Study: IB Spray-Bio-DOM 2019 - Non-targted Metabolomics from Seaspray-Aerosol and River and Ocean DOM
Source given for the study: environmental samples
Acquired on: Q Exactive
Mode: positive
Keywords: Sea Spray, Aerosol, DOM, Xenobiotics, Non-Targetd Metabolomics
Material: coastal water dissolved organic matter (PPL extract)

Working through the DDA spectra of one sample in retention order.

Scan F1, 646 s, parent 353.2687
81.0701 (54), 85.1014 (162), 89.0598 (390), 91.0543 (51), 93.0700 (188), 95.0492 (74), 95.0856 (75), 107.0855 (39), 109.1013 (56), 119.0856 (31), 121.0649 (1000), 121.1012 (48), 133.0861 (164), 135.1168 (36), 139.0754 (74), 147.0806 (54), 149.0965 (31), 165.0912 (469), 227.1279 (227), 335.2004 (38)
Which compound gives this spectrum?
C21H37O4+; most likely C21H36O4 as [M+H]+. No structure assigned. (p = 0.98).
Annotated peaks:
- 81.0701 = C6H9+
- 85.1014 = C6H13+
- 91.0543 = C7H7+
- 93.0700 = C7H9+
- 95.0492 = C6H7O+
- 95.0856 = C7H11+
- 109.1013 = C8H13+
- 121.0649 = C8H9O+
- 121.1012 = C9H13+
- 139.0754 = C8H11O2+
- 147.0806 = C10H11O+
- 165.0912 = C10H13O2+
- 227.1279 = C12H19O4+
Possible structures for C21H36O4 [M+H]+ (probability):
- 0.20 2-[2-[2-(4-nonylphenoxy)ethoxy]ethoxy]ethanol, CCCCCCCCCc1ccc(OCCOCCOCCO)cc1
- 0.80 not listed

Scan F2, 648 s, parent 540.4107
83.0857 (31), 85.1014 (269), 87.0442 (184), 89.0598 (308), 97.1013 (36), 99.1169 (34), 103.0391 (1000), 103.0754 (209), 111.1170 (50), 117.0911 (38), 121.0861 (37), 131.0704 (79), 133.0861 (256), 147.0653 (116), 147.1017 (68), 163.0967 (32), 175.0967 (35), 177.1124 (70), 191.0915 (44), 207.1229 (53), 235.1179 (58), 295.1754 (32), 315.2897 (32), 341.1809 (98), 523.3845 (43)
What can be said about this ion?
C27H58NO9+; most likely C27H54O9 as [M+NH4]+. No structure assigned. (p = 0.93).
Annotated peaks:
- 85.1014 = C6H13+
- 87.0442 = C4H7O2+
- 89.0598 = C4H9O2+
- 103.0391 = C4H7O3+
- 103.0754 = C5H11O2+
- 111.1170 = C8H15+
- 131.0704 = C6H11O3+
- 147.0653 = C6H11O4+
- 147.1017 = C7H15O3+
- 177.1124 = C8H17O4+
- 191.0915 = C8H15O5+
- 207.1229 = C9H19O5+
- 235.1179 = C10H19O6+
- 341.1809 = C14H29O9+
- 523.3845 = C27H55O9+ loss of NH3
Possible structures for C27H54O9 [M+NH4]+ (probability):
- 0.13 CCCCCCCCCCCCCOCCOCCOCCOCCOCCOCCOCC(=O)O
- 0.87 not listed

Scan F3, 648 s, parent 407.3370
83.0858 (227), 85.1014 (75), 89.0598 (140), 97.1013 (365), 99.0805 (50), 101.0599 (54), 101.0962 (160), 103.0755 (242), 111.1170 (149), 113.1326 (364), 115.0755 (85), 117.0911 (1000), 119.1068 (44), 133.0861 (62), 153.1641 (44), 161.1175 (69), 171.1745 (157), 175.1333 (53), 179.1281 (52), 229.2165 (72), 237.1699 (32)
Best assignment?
C22H47O6+; most likely C22H46O6 as [M+H]+. No structure assigned. (p = 0.97).
Annotated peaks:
- 83.0858 = C6H11+
- 85.1014 = C6H13+
- 97.1013 = C7H13+
- 99.0805 = C6H11O+
- 101.0599 = C5H9O2+
- 101.0962 = C6H13O+
- 103.0755 = C5H11O2+
- 111.1170 = C8H15+
- 113.1326 = C8H17+
- 115.0755 = C6H11O2+
- 117.0911 = C6H13O2+
- 119.1068 = C6H15O2+
- 153.1641 = C11H21+
- 161.1175 = C8H17O3+
- 171.1745 = C11H23O+
- 175.1333 = C9H19O3+
- 179.1281 = C8H19O4+
- 229.2165 = C14H29O2+

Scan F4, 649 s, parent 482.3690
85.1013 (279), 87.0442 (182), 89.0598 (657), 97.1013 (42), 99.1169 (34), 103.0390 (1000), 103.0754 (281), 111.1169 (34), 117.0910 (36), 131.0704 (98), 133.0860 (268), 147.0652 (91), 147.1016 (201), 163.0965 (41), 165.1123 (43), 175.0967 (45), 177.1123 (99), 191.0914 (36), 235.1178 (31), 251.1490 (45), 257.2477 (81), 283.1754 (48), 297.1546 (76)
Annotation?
C24H52NO8+; most likely C24H48O8 as [M+NH4]+. No structure assigned. (p = 0.80).
Annotated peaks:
- 85.1013 = C6H13+
- 87.0442 = C4H7O2+
- 89.0598 = C4H9O2+
- 97.1013 = C7H13+
- 103.0390 = C4H7O3+
- 103.0754 = C5H11O2+
- 131.0704 = C6H11O3+
- 147.0652 = C6H11O4+
- 147.1016 = C7H15O3+
- 163.0965 = C7H15O4+
- 165.1123 = C7H17O4+
- 175.0967 = C8H15O4+
- 177.1123 = C8H17O4+
- 251.1490 = C11H23O6+
- 257.2477 = C16H33O2+
- 283.1754 = C12H27O7+
- 297.1546 = C12H25O8+
Possible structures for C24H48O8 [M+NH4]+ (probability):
- 0.24 3,6,9,12,15,18-Hexaoxatriacontanoic acid, CCCCCCCCCCCCOCCOCCOCCOCCOCCOCC(=O)O
- 0.76 not listed

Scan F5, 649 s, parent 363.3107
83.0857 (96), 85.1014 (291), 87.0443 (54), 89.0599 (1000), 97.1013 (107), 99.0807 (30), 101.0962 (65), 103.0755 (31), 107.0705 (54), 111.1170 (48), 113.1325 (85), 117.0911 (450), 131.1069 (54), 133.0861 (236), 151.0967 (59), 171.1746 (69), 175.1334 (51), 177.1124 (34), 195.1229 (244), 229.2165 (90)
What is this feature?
The ion is C20H43O5+. (p = 1.00).
Annotated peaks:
- 83.0857 = C6H11+
- 85.1014 = C6H13+
- 87.0443 = C4H7O2+
- 97.1013 = C7H13+
- 101.0962 = C6H13O+
- 107.0705 = C4H11O3+
- 111.1170 = C8H15+
- 113.1325 = C8H17+
- 117.0911 = C6H13O2+
- 131.1069 = C7H15O2+
- 151.0967 = C6H15O4+
- 171.1746 = C11H23O+
- 175.1334 = C9H19O3+
- 195.1229 = C8H19O5+
- 229.2165 = C14H29O2+

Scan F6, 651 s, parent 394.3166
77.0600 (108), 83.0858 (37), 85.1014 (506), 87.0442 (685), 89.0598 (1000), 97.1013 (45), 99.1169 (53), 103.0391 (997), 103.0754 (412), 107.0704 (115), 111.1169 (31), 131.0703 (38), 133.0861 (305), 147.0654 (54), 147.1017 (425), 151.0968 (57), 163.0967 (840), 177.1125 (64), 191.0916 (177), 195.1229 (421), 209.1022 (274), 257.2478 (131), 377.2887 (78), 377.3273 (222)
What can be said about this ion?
C20H44NO6+; most likely C20H40O6 as [M+NH4]+. No structure assigned. (p = 0.92).
Annotated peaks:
- 77.0600 = C3H9O2+
- 85.1014 = C6H13+
- 87.0442 = C4H7O2+
- 89.0598 = C4H9O2+
- 97.1013 = C7H13+
- 99.1169 = C7H15+
- 103.0391 = C4H7O3+
- 103.0754 = C5H11O2+
- 107.0704 = C4H11O3+
- 147.0654 = C6H11O4+
- 147.1017 = C7H15O3+
- 151.0968 = C6H15O4+
- 163.0967 = C7H15O4+
- 177.1125 = C8H17O4+
- 191.0916 = C8H15O5+
- 195.1229 = C8H19O5+
- 209.1022 = C8H17O6+
- 257.2478 = C16H33O2+
Possible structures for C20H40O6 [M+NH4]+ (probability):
- 0.37 2-[2-[2-(2-dodecoxyethoxy)ethoxy]ethoxy]acetic acid, CCCCCCCCCCCCOCCOCCOCCOCC(=O)O
- 0.63 not listed

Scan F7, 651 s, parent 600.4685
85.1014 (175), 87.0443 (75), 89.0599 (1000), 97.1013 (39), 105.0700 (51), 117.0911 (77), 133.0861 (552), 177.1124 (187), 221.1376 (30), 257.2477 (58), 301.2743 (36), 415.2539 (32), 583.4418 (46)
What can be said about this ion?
C30H66NO10+; most likely C30H62O10 as [M+NH4]+. No structure assigned. (p = 0.97).
Annotated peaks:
- 85.1014 = C6H13+
- 87.0443 = C4H7O2+
- 89.0599 = C4H9O2+
- 105.0700 = C8H9+
- 117.0911 = C6H13O2+
- 177.1124 = C8H17O4+
- 257.2477 = C16H33O2+
- 583.4418 = C30H63O10+ loss of NH3
Possible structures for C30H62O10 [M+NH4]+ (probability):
- 0.51 CCCCCCCCCCOCC(C)OCC(C)OCCOCCOCCOCCOCCOCCOCCO
- 0.03 Polidocanol, CCCCCCCCCCCCOCCOCCOCCOCCOCCOCCOCCOCCOCCO
- 0.46 not listed

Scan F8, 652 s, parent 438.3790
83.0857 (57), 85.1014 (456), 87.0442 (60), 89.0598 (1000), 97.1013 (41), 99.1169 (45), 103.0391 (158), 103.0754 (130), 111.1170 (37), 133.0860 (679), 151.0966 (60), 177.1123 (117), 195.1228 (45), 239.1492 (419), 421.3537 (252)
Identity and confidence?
C23H52NO6+; most likely C23H48O6 as [M+NH4]+. No structure assigned. (p = 0.97).
Annotated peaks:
- 83.0857 = C6H11+
- 85.1014 = C6H13+
- 87.0442 = C4H7O2+
- 97.1013 = C7H13+
- 99.1169 = C7H15+
- 103.0391 = C4H7O3+
- 103.0754 = C5H11O2+
- 151.0966 = C6H15O4+
- 195.1228 = C8H19O5+
- 239.1492 = C10H23O6+
- 421.3537 = C23H49O6+ loss of NH3
Possible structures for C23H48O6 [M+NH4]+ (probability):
- 0.30 2-[2-[2-[2-(2-tridecoxyethoxy)ethoxy]ethoxy]ethoxy]ethanol, CCCCCCCCCCCCCOCCOCCOCCOCCOCCO
- 0.70 not listed

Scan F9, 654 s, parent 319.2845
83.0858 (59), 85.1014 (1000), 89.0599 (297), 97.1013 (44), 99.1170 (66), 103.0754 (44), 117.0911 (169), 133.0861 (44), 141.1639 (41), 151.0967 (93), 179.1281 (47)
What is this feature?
C18H39O4+; most likely C18H38O4 as [M+H]+. No structure assigned. (p = 0.99).
Annotated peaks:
- 83.0858 = C6H11+
- 85.1014 = C6H13+
- 97.1013 = C7H13+
- 99.1170 = C7H15+
- 103.0754 = C5H11O2+
- 117.0911 = C6H13O2+
- 141.1639 = C10H21+
- 151.0967 = C6H15O4+
- 179.1281 = C8H19O4+
Possible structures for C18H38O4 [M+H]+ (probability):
- 0.18 Triethylene Glycol Monododecyl Ether, CCCCCCCCCCCCOCCOCCOCCO
- 0.04 2-[2-[2-(3-methylundecoxy)ethoxy]ethoxy]ethanol, CCCCCCCCC(C)CCOCCOCCOCCO
- 0.78 not listed

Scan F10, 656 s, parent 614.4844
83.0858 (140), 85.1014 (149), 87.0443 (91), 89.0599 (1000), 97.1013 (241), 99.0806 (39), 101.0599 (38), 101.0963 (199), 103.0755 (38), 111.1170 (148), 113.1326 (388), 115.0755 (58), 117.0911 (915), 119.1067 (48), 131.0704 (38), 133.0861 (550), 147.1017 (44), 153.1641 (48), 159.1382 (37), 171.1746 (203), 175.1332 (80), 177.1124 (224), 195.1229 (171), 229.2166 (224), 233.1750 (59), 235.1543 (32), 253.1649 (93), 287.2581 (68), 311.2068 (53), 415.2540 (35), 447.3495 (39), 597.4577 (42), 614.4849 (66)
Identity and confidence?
C31H68NO10+; most likely C31H64O10 as [M+NH4]+. No structure assigned. (p = 0.99).
Annotated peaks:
- 83.0858 = C6H11+
- 85.1014 = C6H13+
- 87.0443 = C4H7O2+
- 89.0599 = C4H9O2+
- 97.1013 = C7H13+
- 101.0963 = C6H13O+
- 111.1170 = C8H15+
- 113.1326 = C8H17+
- 115.0755 = C6H11O2+
- 117.0911 = C6H13O2+
- 119.1067 = C6H15O2+
- 147.1017 = C7H15O3+
- 153.1641 = C11H21+
- 171.1746 = C11H23O+
- 175.1332 = C9H19O3+
- 177.1124 = C8H17O4+
- 195.1229 = C8H19O5+
- 229.2166 = C14H29O2+
- 233.1750 = C12H25O4+
- 253.1649 = C11H25O6+
- 287.2581 = C17H35O3+
- 311.2068 = C14H31O7+
- 597.4577 = C31H65O10+ loss of NH3
- 614.4849 = C31H68NO10+ precursor
Possible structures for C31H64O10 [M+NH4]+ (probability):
- 0.23 CCCCCCCCOCC(C)OCC(C)OCC(C)OCC(C)OCC(C)OCCOCCOCCOCCO (in silico)
- 0.77 not listed

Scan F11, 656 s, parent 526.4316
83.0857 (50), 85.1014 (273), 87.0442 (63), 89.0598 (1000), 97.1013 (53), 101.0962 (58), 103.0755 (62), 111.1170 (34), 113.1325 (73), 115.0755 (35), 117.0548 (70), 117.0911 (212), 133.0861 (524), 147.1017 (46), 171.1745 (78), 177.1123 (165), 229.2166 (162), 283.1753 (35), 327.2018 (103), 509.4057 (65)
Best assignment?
C27H60NO8+; most likely C27H56O8 as [M+NH4]+. No structure assigned. (p = 0.92).
Annotated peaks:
- 83.0857 = C6H11+
- 85.1014 = C6H13+
- 87.0442 = C4H7O2+
- 97.1013 = C7H13+
- 101.0962 = C6H13O+
- 103.0755 = C5H11O2+
- 113.1325 = C8H17+
- 117.0548 = C5H9O3+
- 117.0911 = C6H13O2+
- 147.1017 = C7H15O3+
- 171.1745 = C11H23O+
- 229.2166 = C14H29O2+
- 327.2018 = C14H31O8+
- 509.4057 = C27H57O8+ loss of NH3
Possible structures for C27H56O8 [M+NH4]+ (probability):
- 0.19 CCCCCCCCCCCCCOCCOCCOCCOCCOCCOCCOCCO
- 0.10 CCCCCCCCCCCC(C)OCCOCCOCCOCCOCCOCCOCCO (in silico)
- 0.71 not listed

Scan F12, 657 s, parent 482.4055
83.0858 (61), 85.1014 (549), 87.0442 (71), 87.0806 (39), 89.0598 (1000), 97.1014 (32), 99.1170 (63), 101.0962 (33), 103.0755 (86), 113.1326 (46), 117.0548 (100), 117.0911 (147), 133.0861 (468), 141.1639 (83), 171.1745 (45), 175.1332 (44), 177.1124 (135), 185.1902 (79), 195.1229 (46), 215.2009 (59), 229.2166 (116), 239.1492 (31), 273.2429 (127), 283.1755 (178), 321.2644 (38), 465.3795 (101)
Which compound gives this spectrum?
C25H56NO7+; most likely C25H52O7 as [M+NH4]+. No structure assigned. (p = 0.94).
Annotated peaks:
- 83.0858 = C6H11+
- 85.1014 = C6H13+
- 87.0442 = C4H7O2+
- 99.1170 = C7H15+
- 103.0755 = C5H11O2+
- 113.1326 = C8H17+
- 117.0548 = C5H9O3+
- 117.0911 = C6H13O2+
- 141.1639 = C10H21+
- 171.1745 = C11H23O+
- 175.1332 = C9H19O3+
- 185.1902 = C12H25O+
- 195.1229 = C8H19O5+
- 215.2009 = C13H27O2+
- 229.2166 = C14H29O2+
- 283.1755 = C12H27O7+
- 465.3795 = C25H53O7+ loss of NH3
Possible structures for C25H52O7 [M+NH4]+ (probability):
- 0.30 CCCCCCCCCCCCCOCCOCCOCCOCCOCCOCCO
- 0.09 CC(C)CCCCCCCCCCOCCOCCOCCOCCOCCOCCO
- 0.61 not listed

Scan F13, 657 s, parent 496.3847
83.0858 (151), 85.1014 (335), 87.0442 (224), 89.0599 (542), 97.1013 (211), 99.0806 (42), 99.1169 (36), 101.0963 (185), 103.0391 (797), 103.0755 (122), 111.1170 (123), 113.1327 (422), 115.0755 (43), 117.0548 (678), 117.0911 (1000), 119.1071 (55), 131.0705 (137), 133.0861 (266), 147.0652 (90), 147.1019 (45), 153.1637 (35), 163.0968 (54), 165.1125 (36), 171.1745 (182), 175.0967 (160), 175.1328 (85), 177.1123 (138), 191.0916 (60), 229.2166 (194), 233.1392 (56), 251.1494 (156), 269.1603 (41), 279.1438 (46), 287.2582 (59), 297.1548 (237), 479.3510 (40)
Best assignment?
C25H54NO8+; most likely C25H50O8 as [M+NH4]+. No structure assigned. (p = 0.94).
Annotated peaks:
- 83.0858 = C6H11+
- 85.1014 = C6H13+
- 87.0442 = C4H7O2+
- 89.0599 = C4H9O2+
- 97.1013 = C7H13+
- 99.0806 = C6H11O+
- 101.0963 = C6H13O+
- 103.0391 = C4H7O3+
- 103.0755 = C5H11O2+
- 111.1170 = C8H15+
- 113.1327 = C8H17+
- 115.0755 = C6H11O2+
- 117.0548 = C5H9O3+
- 117.0911 = C6H13O2+
- 119.1071 = C6H15O2+
- 131.0705 = C6H11O3+
- 147.0652 = C6H11O4+
- 147.1019 = C7H15O3+
- 163.0968 = C7H15O4+
- 171.1745 = C11H23O+
- 175.0967 = C8H15O4+
- 175.1328 = C9H19O3+
- 177.1123 = C8H17O4+
- 191.0916 = C8H15O5+
- 229.2166 = C14H29O2+
- 233.1392 = C11H21O5+
- 251.1494 = C11H23O6+
- 269.1603 = C11H25O7+
- 287.2582 = C17H35O3+
- 297.1548 = C12H25O8+

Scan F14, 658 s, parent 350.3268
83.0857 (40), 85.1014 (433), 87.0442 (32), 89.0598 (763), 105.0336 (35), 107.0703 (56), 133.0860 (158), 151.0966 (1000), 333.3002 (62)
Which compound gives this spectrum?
C19H44NO4+; most likely C19H40O4 as [M+NH4]+. No structure assigned. (p = 0.96).
Annotated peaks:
- 83.0857 = C6H11+
- 85.1014 = C6H13+
- 107.0703 = C4H11O3+
- 151.0966 = C6H15O4+
- 333.3002 = C19H41O4+ loss of NH3
Possible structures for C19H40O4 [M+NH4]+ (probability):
- 0.48 2-[2-(2-tridecoxyethoxy)ethoxy]ethanol, CCCCCCCCCCCCCOCCOCCOCCO
- 0.52 not listed

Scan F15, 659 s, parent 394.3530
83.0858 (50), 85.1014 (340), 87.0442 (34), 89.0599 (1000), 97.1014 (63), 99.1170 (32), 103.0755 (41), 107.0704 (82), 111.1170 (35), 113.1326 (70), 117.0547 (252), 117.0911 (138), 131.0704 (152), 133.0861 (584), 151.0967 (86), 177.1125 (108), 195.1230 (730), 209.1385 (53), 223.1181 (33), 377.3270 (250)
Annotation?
C21H48NO5+; most likely C21H44O5 as [M+NH4]+. No structure assigned. (p = 0.96).
Annotated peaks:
- 83.0858 = C6H11+
- 85.1014 = C6H13+
- 97.1014 = C7H13+
- 103.0755 = C5H11O2+
- 107.0704 = C4H11O3+
- 113.1326 = C8H17+
- 117.0547 = C5H9O3+
- 117.0911 = C6H13O2+
- 131.0704 = C6H11O3+
- 151.0967 = C6H15O4+
- 195.1230 = C8H19O5+
- 209.1385 = C9H21O5+
- 377.3270 = C21H45O5+ loss of NH3
Possible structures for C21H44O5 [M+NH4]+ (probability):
- 0.39 2-[2-[2-(2-tridecoxyethoxy)ethoxy]ethoxy]ethanol, CCCCCCCCCCCCCOCCOCCOCCOCCO
- 0.11 2-[2-[2-[2-(11-methyldodecoxy)ethoxy]ethoxy]ethoxy]ethanol, CC(C)CCCCCCCCCCOCCOCCOCCOCCO
- 0.03 CCCCCCCCCC(C)CCOCCOCCOCCOCCO (in silico)
- 0.47 not listed

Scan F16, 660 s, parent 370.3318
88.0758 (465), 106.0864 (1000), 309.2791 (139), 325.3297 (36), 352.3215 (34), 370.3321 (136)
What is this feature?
[M+H]+ of FA 18:1 amide of diethanolamine, C22H43NO3. (p = 1.00).
Annotated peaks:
- 88.0758 = C4H10NO+
- 106.0864 = C4H12NO2+
- 309.2791 = C20H37O2+ loss of C2H7NO
- 370.3321 = C22H44NO3+ precursor

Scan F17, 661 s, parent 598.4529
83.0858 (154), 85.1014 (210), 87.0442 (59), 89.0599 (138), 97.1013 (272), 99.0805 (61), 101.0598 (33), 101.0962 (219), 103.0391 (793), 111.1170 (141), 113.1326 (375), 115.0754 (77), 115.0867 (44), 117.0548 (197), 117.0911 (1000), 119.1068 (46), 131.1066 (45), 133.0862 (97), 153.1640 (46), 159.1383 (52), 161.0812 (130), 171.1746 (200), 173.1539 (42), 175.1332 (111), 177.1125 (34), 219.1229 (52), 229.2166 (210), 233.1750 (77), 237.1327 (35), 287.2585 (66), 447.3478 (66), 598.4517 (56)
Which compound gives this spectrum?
C30H64NO10+; most likely C30H60O10 as [M+NH4]+. No structure assigned. (p = 0.93).
Annotated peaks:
- 83.0858 = C6H11+
- 85.1014 = C6H13+
- 87.0442 = C4H7O2+
- 89.0599 = C4H9O2+
- 97.1013 = C7H13+
- 99.0805 = C6H11O+
- 101.0962 = C6H13O+
- 103.0391 = C4H7O3+
- 111.1170 = C8H15+
- 113.1326 = C8H17+
- 115.0754 = C6H11O2+
- 117.0548 = C5H9O3+
- 117.0911 = C6H13O2+
- 119.1068 = C6H15O2+
- 131.1066 = C7H15O2+
- 153.1640 = C11H21+
- 159.1383 = C9H19O2+
- 161.0812 = C7H13O4+
- 171.1746 = C11H23O+
- 173.1539 = C10H21O2+
- 175.1332 = C9H19O3+
- 219.1229 = C10H19O5+
- 229.2166 = C14H29O2+
- 233.1750 = C12H25O4+
- 287.2585 = C17H35O3+
- 598.4517 = C30H64NO10+ precursor

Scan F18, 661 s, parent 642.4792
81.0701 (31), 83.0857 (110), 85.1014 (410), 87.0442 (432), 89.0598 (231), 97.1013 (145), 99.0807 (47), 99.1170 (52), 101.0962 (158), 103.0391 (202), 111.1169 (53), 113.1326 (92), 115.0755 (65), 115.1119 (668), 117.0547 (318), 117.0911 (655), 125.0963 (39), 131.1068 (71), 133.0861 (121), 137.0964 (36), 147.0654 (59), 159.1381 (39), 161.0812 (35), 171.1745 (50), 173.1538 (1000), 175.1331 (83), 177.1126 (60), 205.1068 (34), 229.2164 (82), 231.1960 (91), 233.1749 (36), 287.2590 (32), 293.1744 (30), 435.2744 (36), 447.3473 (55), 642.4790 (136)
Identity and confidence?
C32H68NO11+; most likely C32H64O11 as [M+NH4]+. No structure assigned. (p = 0.96).
Annotated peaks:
- 83.0857 = C6H11+
- 85.1014 = C6H13+
- 87.0442 = C4H7O2+
- 89.0598 = C4H9O2+
- 97.1013 = C7H13+
- 99.0807 = C6H11O+
- 99.1170 = C7H15+
- 101.0962 = C6H13O+
- 103.0391 = C4H7O3+
- 111.1169 = C8H15+
- 113.1326 = C8H17+
- 115.0755 = C6H11O2+
- 115.1119 = C7H15O+
- 117.0547 = C5H9O3+
- 117.0911 = C6H13O2+
- 131.1068 = C7H15O2+
- 147.0654 = C6H11O4+
- 171.1745 = C11H23O+
- 173.1538 = C10H21O2+
- 175.1331 = C9H19O3+
- 177.1126 = C8H17O4+
- 229.2164 = C14H29O2+
- 231.1960 = C13H27O3+
- 642.4790 = C32H68NO11+ precursor
